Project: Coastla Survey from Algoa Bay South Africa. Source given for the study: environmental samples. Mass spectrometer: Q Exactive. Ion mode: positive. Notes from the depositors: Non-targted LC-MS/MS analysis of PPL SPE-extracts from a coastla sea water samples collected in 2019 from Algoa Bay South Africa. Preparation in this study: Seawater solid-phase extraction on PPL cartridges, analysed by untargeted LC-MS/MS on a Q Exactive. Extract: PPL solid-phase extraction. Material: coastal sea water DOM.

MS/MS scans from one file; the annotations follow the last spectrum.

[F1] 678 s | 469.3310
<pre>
MZ 81.0705 INT 50 C6H9+
MZ 83.0860 INT 36
MZ 93.0704 INT 39 C7H9+
MZ 95.0861 INT 72 C7H11+
MZ 105.0702 INT 32 C8H9+
MZ 107.0858 INT 63 C8H11+
MZ 109.1015 INT 75 C8H13+
MZ 119.0856 INT 41 C9H11+
MZ 121.1014 INT 62
MZ 123.1170 INT 40 C9H15+
MZ 133.1013 INT 47
MZ 135.1168 INT 41 C10H15+
MZ 145.1010 INT 35 C11H13+
MZ 147.1168 INT 34 C11H15+
MZ 149.0960 INT 29 C10H13O+
MZ 149.1326 INT 31 C11H17+
MZ 159.1161 INT 32 C12H15+
MZ 173.1323 INT 30 C13H17+
MZ 175.1482 INT 30 C13H19+
MZ 437.3094 INT 42
MZ 451.3198 INT 44 C30H43O3+
MZ 469.3372 INT 100
</pre>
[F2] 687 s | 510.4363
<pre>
MZ 81.0704 INT 14 C6H9+
MZ 83.0861 INT 17 C6H11+
MZ 85.1018 INT 33 C6H13+
MZ 89.0602 INT 100
MZ 93.0705 INT 9 C7H9+
MZ 95.0860 INT 18 C7H11+
MZ 97.1017 INT 10 C7H13+
MZ 107.0859 INT 14 C8H11+
MZ 109.1016 INT 18 C8H13+
MZ 115.1121 INT 14 C7H15O+
MZ 117.0550 INT 14 C5H9O3+
MZ 121.1015 INT 12
MZ 123.1170 INT 10 C9H15+
MZ 133.0860 INT 57
MZ 133.1008 INT 9
MZ 135.1167 INT 11 C10H15+
MZ 147.1171 INT 9 C11H15+
MZ 149.1325 INT 11 C11H17+
MZ 157.0861 INT 43 C8H13O3+
MZ 177.1125 INT 16
MZ 283.1757 INT 16 C12H27O7+
MZ 493.4106 INT 15 C27H57O7+
</pre>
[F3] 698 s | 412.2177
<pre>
MZ 79.0550 INT 4 C6H7+
MZ 81.0705 INT 19 C6H9+
MZ 83.0860 INT 3
MZ 85.0652 INT 4
MZ 95.0860 INT 4 C7H11+
MZ 109.1016 INT 3
MZ 113.0964 INT 17 C7H13O+
MZ 117.0549 INT 100 C5H9O3+
MZ 121.1015 INT 2
MZ 123.1170 INT 3
MZ 131.0703 INT 3
MZ 135.1168 INT 2
MZ 141.1274 INT 2
MZ 145.0859 INT 4 C7H13O3+
MZ 171.1016 INT 40 C9H15O3+
MZ 191.1072 INT 2
MZ 394.3203 INT 3
</pre>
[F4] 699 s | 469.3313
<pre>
MZ 81.0705 INT 67 C6H9+
MZ 83.0862 INT 38
MZ 93.0703 INT 53 C7H9+
MZ 95.0860 INT 89 C7H11+
MZ 105.0705 INT 33 C8H9+
MZ 107.0859 INT 72 C8H11+
MZ 109.1015 INT 79 C8H13+
MZ 119.0856 INT 47 C9H11+
MZ 121.1014 INT 64
MZ 123.1170 INT 53 C9H15+
MZ 133.1012 INT 58
MZ 135.1168 INT 51 C10H15+
MZ 145.1009 INT 33 C11H13+
MZ 147.1167 INT 51 C11H15+
MZ 149.1329 INT 31 C11H17+
MZ 157.1010 INT 34 C12H13+
MZ 159.1168 INT 40 C12H15+
MZ 161.1322 INT 43 C12H17+
MZ 173.1321 INT 33 C13H17+
MZ 175.1486 INT 29 C13H19+
MZ 437.3018 INT 39
MZ 469.3280 INT 100 precursor
</pre>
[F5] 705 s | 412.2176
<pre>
MZ 79.0550 INT 3
MZ 81.0705 INT 20 C6H9+
MZ 83.0861 INT 3
MZ 85.0653 INT 4
MZ 93.0705 INT 2
MZ 95.0860 INT 3
MZ 109.1015 INT 3
MZ 113.0964 INT 17 C7H13O+
MZ 117.0549 INT 100 C5H9O3+
MZ 123.1172 INT 3
MZ 131.0704 INT 3
MZ 141.1271 INT 3
MZ 145.0858 INT 5 C7H13O3+
MZ 171.1016 INT 42 C9H15O3+
</pre>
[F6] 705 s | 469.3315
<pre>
MZ 81.0705 INT 66 C6H9+
MZ 83.0860 INT 71 C6H11+
MZ 93.0705 INT 36 C7H9+
MZ 95.0860 INT 90 C7H11+
MZ 97.1018 INT 28 C7H13+
MZ 105.0702 INT 31 C8H9+
MZ 107.0860 INT 61 C8H11+
MZ 109.1016 INT 93 C8H13+
MZ 119.0858 INT 57 C9H11+
MZ 121.1014 INT 68
MZ 123.1171 INT 59 C9H15+
MZ 133.1011 INT 58
MZ 135.1169 INT 41 C10H15+
MZ 145.1012 INT 39 C11H13+
MZ 147.1169 INT 57 C11H15+
MZ 149.1327 INT 39 C11H17+
MZ 159.1162 INT 37 C12H15+
MZ 161.1323 INT 33 C12H17+
MZ 173.1323 INT 30 C13H17+
MZ 175.1479 INT 40 C13H19+
MZ 451.3104 INT 37
MZ 469.3288 INT 100 precursor
</pre>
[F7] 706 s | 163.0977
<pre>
MZ 81.0453 INT 28 C4H5N2+
MZ 82.0531 INT 24
MZ 93.0704 INT 2
MZ 95.0608 INT 11 C5H7N2+
MZ 97.0765 INT 11 C5H9N2+
MZ 107.0857 INT 3
MZ 121.0762 INT 3
MZ 121.1013 INT 3
MZ 122.0715 INT 100 C6H8N3+
MZ 123.0793 INT 25 C6H9N3+•
MZ 135.0807 INT 2
MZ 135.1170 INT 2
MZ 136.0870 INT 41 C7H10N3+
MZ 140.0818 INT 14
MZ 163.0980 INT 77 precursor
</pre>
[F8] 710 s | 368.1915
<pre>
MZ 79.0548 INT 6 C6H7+
MZ 81.0705 INT 28 C6H9+
MZ 85.0653 INT 13 C5H9O+
MZ 99.0810 INT 3
MZ 113.0964 INT 62 C7H13O+
MZ 117.0549 INT 11 C5H9O3+
MZ 123.1169 INT 3
MZ 141.1274 INT 6 C9H17O+
MZ 143.0703 INT 6 C7H11O3+
MZ 157.0860 INT 11 C8H13O3+
MZ 171.1015 INT 100 C9H15O3+
MZ 351.1648 INT 3
</pre>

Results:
F1 (469.3310): C30H44O4, [M+H]+: C(=O)(O)C1(C)CCC2(C)CCC3(C)C(=C2C1)CC(=O)C1C2(C)CCC(=O)C(C)(C)C2CCC13C or an isomer (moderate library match).
F2 (510.4363): C27H60NO7+; most likely C27H56O7 as [M+NH4]+. No structure assigned. Class: Organooxygen compounds.
Ranked candidates for C27H56O7 [M+NH4]+: CCCCCCCCCCCCCCCOCCOCCOCCOCCOCCOCCO, p=0.52; other, p=0.48
F3 (412.2177): C17H34NO10+; most likely C17H30O10 as [M+NH4]+. No structure assigned. Estimated probability 0.86.
F4 (469.3313): C30H44O4, [M+H]+: CC1(C(=O)O)CCC2(C)CCC3(C)C(=C2C1)CC(=O)C1C2(C)CCC(=O)C(C)(C)C2CCC13C or an isomer (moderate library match).
F5 (412.2176): C17H34NO10+; most likely C17H30O10 as [M+NH4]+. No structure assigned. Estimated probability 0.87.
F6 (469.3315): C30H45O4+; most likely C30H44O4 as [M+H]+. No structure assigned. Class: Prenol lipids.
F7 (163.0977): Composition C8H11N4+; not identified further. Estimated probability 1.00.
F8 (368.1915): C15H30NO9+; most likely C15H26O9 as [M+NH4]+. No structure assigned. Estimated probability 0.88.
Ranked candidates for C15H26O9 [M+NH4]+: 2,2-bis(ethoxycarbonyloxymethyl)butyl ethyl carbonate, CCOC(=O)OCC(CC)(COC(=O)OCC)COC(=O)OCC, p=0.14; other, p=0.86
